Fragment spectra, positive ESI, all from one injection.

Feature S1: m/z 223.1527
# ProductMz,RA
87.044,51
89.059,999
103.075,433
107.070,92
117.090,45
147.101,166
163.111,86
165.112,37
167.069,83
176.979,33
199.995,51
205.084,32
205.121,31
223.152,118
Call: Likely formula C10H22O5 ([M+H]+, ion C10H23O5+). Class: Organooxygen compounds. Confidence 0.95. RT = 176 s.
Peak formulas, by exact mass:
223.152 = C10H23O5+ precursor
147.101 = C7H15O3+ (C3H8O2 lost)
117.090 = C6H13O2+ (C4H10O3 lost)
107.070 = C4H11O3+ (C6H12O2 lost)
103.075 = C5H11O2+ (C5H12O3 lost)
89.059 = C4H9O2+ (C6H14O3 lost)
87.044 = C4H7O2+ (C6H16O3 lost)
Chance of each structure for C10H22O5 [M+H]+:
0.16 CC(O)COC(C)COCCOCCO (in silico)
0.08 2-[2-[2-(2-hydroxyethoxy)ethoxy]propoxy]propan-1-ol, CC(CO)OCC(C)OCCOCCO
0.03 CC(CO)OC(C)COCCOCCO (in silico)
0.73 none of these

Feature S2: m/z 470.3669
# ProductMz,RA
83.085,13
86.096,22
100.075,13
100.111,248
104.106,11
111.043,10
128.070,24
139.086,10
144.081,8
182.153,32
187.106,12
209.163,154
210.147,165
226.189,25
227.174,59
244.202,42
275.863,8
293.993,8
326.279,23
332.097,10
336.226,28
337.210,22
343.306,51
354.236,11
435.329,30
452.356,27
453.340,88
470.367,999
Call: Likely formula C24H47N5O4 ([M+H]+, ion C24H48N5O4+). Confidence 0.98. RT = 180 s.
Peak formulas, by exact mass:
470.367 = C24H48N5O4+ precursor
453.340 = C24H45N4O4+ (NH3 lost)
452.356 = C24H46N5O3+ (H2O lost)
435.329 = C24H43N4O3+ (H2O + NH3 lost)
354.236 = C18H32N3O4+ (C6H16N2 lost)
326.279 = C18H36N3O2+ (C6H12N2O2 lost)
227.174 = C12H23N2O2+
226.189 = C12H24N3O+
210.147 = C12H20NO2+
209.163 = C12H21N2O+
187.106 = C8H15N2O3+
182.153 = C11H20NO+
139.086 = C7H11N2O+
128.070 = C6H10NO2+
104.106 = C5H14NO+
100.111 = C6H14N+
100.075 = C5H10NO+
86.096 = C5H12N+
83.085 = C6H11+

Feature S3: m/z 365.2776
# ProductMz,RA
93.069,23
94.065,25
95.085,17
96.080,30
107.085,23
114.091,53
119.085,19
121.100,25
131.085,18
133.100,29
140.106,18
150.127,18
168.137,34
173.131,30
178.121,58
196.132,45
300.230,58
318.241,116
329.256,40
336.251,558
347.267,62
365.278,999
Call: Likely formula C21H36N2O3 ([M+H]+, ion C21H37N2O3+). Confidence 0.88. RT = 183 s.
Peak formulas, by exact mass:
365.278 = C21H37N2O3+ precursor
347.267 = C21H35N2O2+ (H2O lost)
336.251 = C20H34NO3+ (CH3N lost)
329.256 = C21H33N2O+ (2 H2O lost)
318.241 = C20H32NO2+ (CH5NO lost)
300.230 = C20H30NO+ (CH7NO2 lost)
196.132 = C11H18NO2+ (C10H19NO lost)
178.121 = C11H16NO+ (C10H21NO2 lost)
173.131 = C13H17+ (C8H20N2O3 lost)
168.137 = C10H18NO+ (C11H19NO2 lost)
133.100 = C10H13+
121.100 = C9H13+
114.091 = C6H12NO+
107.085 = C8H11+
96.080 = C6H10N+
94.065 = C6H8N+
93.069 = C7H9+

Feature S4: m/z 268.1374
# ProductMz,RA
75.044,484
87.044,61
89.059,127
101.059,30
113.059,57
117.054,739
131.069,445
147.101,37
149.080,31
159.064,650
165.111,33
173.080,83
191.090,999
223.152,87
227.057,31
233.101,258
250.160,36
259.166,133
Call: Likely formula C10H18O7 ([M+NH4]+, ion C10H22NO7+). Confidence 0.97. RT = 171 s.
Peak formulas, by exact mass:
233.101 = C10H17O6+ (H2O + NH3 lost)
191.090 = C8H15O5+ (C2H7NO2 lost)
173.080 = C8H13O4+ (C2H9NO3 lost)
159.064 = C7H11O4+ (C3H11NO3 lost)
131.069 = C6H11O3+ (C4H11NO4 lost)
117.054 = C5H9O3+ (C5H13NO4 lost)
113.059 = C6H9O2+ (C4H13NO5 lost)
89.059 = C4H9O2+ (C6H13NO5 lost)
87.044 = C4H7O2+ (C6H15NO5 lost)
75.044 = C3H7O2+ (C7H15NO5 lost)
Chance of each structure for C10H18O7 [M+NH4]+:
0.16 CC(=O)OCC(CO)OC(CO)COC(C)=O
0.09 [2-acetyloxy-3-(2,3-dihydroxypropoxy)propyl] acetate, CC(=O)OCC(COCC(O)CO)OC(C)=O
0.05 [3-(3-acetyloxy-2-hydroxypropoxy)-2-hydroxypropyl] acetate, CC(=O)OCC(O)COCC(O)COC(C)=O
0.04 CC(=O)OCC(COC(CO)CO)OC(C)=O (in silico)
0.04 [3-(2-acetyloxy-3-hydroxypropoxy)-2-hydroxypropyl] acetate, CC(=O)OCC(O)COCC(CO)OC(C)=O
0.62 none of these

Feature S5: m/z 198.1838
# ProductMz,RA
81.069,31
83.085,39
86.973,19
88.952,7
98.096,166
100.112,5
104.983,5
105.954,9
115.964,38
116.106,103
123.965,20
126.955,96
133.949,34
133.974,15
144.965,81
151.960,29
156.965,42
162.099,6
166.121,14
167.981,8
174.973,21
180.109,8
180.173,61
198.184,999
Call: Likely formula C12H23NO ([M+H]+, ion C12H24NO+). Confidence 0.91. RT = 167 s.
Peak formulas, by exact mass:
198.184 = C12H24NO+ precursor
180.173 = C12H22N+ (H2O lost)
116.106 = C6H14NO+ (C6H10 lost)
98.096 = C6H12N+ (C6H12O lost)
83.085 = C6H11+ (C6H13NO lost)
81.069 = C6H9+ (C6H15NO lost)
Chance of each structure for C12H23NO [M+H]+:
0.19 2-(cyclohexylamino)cyclohexan-1-ol, OC1CCCCC1NC1CCCCC1
0.81 none of these

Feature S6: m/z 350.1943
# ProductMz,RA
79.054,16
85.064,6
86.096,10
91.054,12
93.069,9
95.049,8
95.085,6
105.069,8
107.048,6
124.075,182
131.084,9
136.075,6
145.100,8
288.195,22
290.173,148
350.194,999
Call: Best ion formula, uncertain: C19H28NO5+. Confidence 0.86. RT = 195 s.
Peak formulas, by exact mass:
350.194 = C19H28NO5+ precursor
290.173 = C17H24NO3+ (C2H4O2 lost)
288.195 = C18H26NO2+ (CH2O3 lost)
145.100 = C11H13+
131.084 = C10H11+
124.075 = C7H10NO+
105.069 = C8H9+
95.049 = C6H7O+
93.069 = C7H9+
91.054 = C7H7+
86.096 = C5H12N+
79.054 = C6H7+

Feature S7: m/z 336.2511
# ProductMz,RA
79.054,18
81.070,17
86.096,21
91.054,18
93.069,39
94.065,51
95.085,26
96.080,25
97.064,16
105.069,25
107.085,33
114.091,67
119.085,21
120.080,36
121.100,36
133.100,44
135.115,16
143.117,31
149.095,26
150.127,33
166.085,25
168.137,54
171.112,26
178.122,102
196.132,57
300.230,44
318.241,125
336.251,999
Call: Composition C20H34NO3+; not identified further. Confidence 1.00. RT = 185 s.
Peak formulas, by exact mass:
336.251 = C20H34NO3+ precursor
318.241 = C20H32NO2+ (H2O lost)
300.230 = C20H30NO+ (2 H2O lost)
196.132 = C11H18NO2+ (C9H16O lost)
178.122 = C11H16NO+ (C9H18O2 lost)
168.137 = C10H18NO+ (C10H16O2 lost)
166.085 = C9H12NO2+ (C11H22O lost)
150.127 = C10H16N+ (C10H18O3 lost)
149.095 = C10H13O+ (C10H21NO2 lost)
135.115 = C10H15+
133.100 = C10H13+
121.100 = C9H13+
120.080 = C8H10N+
119.085 = C9H11+
114.091 = C6H12NO+
107.085 = C8H11+
105.069 = C8H9+
97.064 = C6H9O+
96.080 = C6H10N+
95.085 = C7H11+
94.065 = C6H8N+
93.069 = C7H9+
91.054 = C7H7+
86.096 = C5H12N+
81.070 = C6H9+
79.054 = C6H7+

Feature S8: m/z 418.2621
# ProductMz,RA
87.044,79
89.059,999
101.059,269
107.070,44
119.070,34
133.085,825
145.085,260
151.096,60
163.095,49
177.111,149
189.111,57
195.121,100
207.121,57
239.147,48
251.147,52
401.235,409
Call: Likely formula C17H36O10 ([M+NH4]+, ion C17H40NO10+). Class: Glycerolipids. Confidence 1.00. RT = 187 s.
Peak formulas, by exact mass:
401.235 = C17H37O10+ (NH3 lost)
239.147 = C10H23O6+ (C7H17NO4 lost)
207.121 = C9H19O5+
195.121 = C8H19O5+
189.111 = C9H17O4+
177.111 = C8H17O4+
163.095 = C7H15O4+
151.096 = C6H15O4+
145.085 = C7H13O3+
133.085 = C6H13O3+
107.070 = C4H11O3+
101.059 = C5H9O2+
89.059 = C4H9O2+
87.044 = C4H7O2+
Chance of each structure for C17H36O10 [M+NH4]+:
0.08 OCCOCCOCCOCCOCCOCC(O)COCCOCCO (in silico)
0.07 OCCOCCOCCOCCOCC(O)COCCOCCOCCO (in silico)
0.85 none of these

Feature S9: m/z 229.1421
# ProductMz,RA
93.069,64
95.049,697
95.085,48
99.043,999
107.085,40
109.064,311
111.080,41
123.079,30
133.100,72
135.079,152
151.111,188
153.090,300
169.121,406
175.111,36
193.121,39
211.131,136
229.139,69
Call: Composition C12H21O4+; not identified further. Confidence 1.00. RT = 200 s.
Peak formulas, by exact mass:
229.139 = C12H21O4+ precursor
211.131 = C12H19O3+ (H2O lost)
169.121 = C10H17O2+ (C2H4O2 lost)
153.090 = C9H13O2+ (C3H8O2 lost)
151.111 = C10H15O+ (C2H6O3 lost)
135.079 = C9H11O+ (C3H10O3 lost)
133.100 = C10H13+ (C2H8O4 lost)
111.080 = C7H11O+ (C5H10O3 lost)
109.064 = C7H9O+ (C5H12O3 lost)
107.085 = C8H11+ (C4H10O4 lost)
99.043 = C5H7O2+ (C7H14O2 lost)
95.085 = C7H11+ (C5H10O4 lost)
95.049 = C6H7O+ (C6H14O3 lost)
93.069 = C7H9+ (C5H12O4 lost)

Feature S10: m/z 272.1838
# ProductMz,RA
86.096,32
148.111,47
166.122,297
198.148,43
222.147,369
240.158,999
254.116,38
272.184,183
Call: Likely formula C14H25NO4 ([M+H]+, ion C14H26NO4+). Confidence 0.87. RT = 185 s.
Peak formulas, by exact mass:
272.184 = C14H26NO4+ precursor
240.158 = C13H22NO3+ (CH4O lost)
222.147 = C13H20NO2+ (CH6O2 lost)
198.148 = C11H20NO2+ (C3H6O2 lost)
166.122 = C10H16NO+ (C4H10O3 lost)
148.111 = C10H14N+ (C4H12O4 lost)

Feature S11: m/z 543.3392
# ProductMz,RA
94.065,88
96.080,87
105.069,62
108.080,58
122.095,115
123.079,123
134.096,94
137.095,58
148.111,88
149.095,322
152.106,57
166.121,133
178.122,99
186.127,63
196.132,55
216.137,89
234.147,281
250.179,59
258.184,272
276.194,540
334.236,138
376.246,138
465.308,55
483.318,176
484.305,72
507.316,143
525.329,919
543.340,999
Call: Composition C31H47N2O6+; not identified further. Confidence 0.99. RT = 199 s.
Peak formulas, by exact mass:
543.340 = C31H47N2O6+ precursor
525.329 = C31H45N2O5+ (H2O lost)
483.318 = C29H43N2O4+ (C2H4O2 lost)
465.308 = C29H41N2O3+ (C2H6O3 lost)
376.246 = C22H34NO4+ (C9H13NO2 lost)
334.236 = C20H32NO3+
276.194 = C17H26NO2+
258.184 = C17H24NO+
250.179 = C15H24NO2+
234.147 = C14H20NO2+
216.137 = C14H18NO+
196.132 = C11H18NO2+
186.127 = C13H16N+
178.122 = C11H16NO+
166.121 = C10H16NO+
152.106 = C9H14NO+
149.095 = C10H13O+
148.111 = C10H14N+
137.095 = C9H13O+
134.096 = C9H12N+
123.079 = C8H11O+
122.095 = C8H12N+
108.080 = C7H10N+
105.069 = C8H9+
96.080 = C6H10N+
94.065 = C6H8N+

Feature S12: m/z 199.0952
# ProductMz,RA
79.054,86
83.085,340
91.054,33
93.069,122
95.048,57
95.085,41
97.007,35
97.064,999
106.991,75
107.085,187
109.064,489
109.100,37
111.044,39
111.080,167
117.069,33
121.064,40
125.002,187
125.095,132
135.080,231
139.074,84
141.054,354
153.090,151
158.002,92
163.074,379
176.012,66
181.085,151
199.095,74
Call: Likely formula C10H14O4 ([M+H]+, ion C10H15O4+). Confidence 0.97. RT = 197 s.
Peak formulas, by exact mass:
199.095 = C10H15O4+ precursor
181.085 = C10H13O3+ (H2O lost)
163.074 = C10H11O2+ (2 H2O lost)
153.090 = C9H13O2+ (CH2O2 lost)
141.054 = C7H9O3+ (C3H6O lost)
139.074 = C8H11O2+ (C2H4O2 lost)
135.080 = C9H11O+ (CH2O2 + H2O lost)
125.095 = C8H13O+ (C2H2O3 lost)
121.064 = C8H9O+ (C2H6O3 lost)
111.080 = C7H11O+ (C3H4O3 lost)
109.064 = C7H9O+ (C3H6O3 lost)
107.085 = C8H11+ (C2H4O4 lost)
97.064 = C6H9O+ (C4H6O3 lost)
95.085 = C7H11+ (C3H4O4 lost)
95.048 = C6H7O+ (C4H8O3 lost)
93.069 = C7H9+ (C3H6O4 lost)
83.085 = C6H11+ (C4H4O4 lost)
79.054 = C6H7+ (C4H8O4 lost)

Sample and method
Source given for the study: environmental samples
MS platform: Q Exactive
This injection: bloom: 2; setting: BEAST 2018 mesocosm experiment; time: time point A; material: sea spray aerosol
Study: Non-targted MS/MS of Seaspray Aerosols amd DOM from BEAST 2018 experiment
Tags: DOM, Seaspray, Aerosol
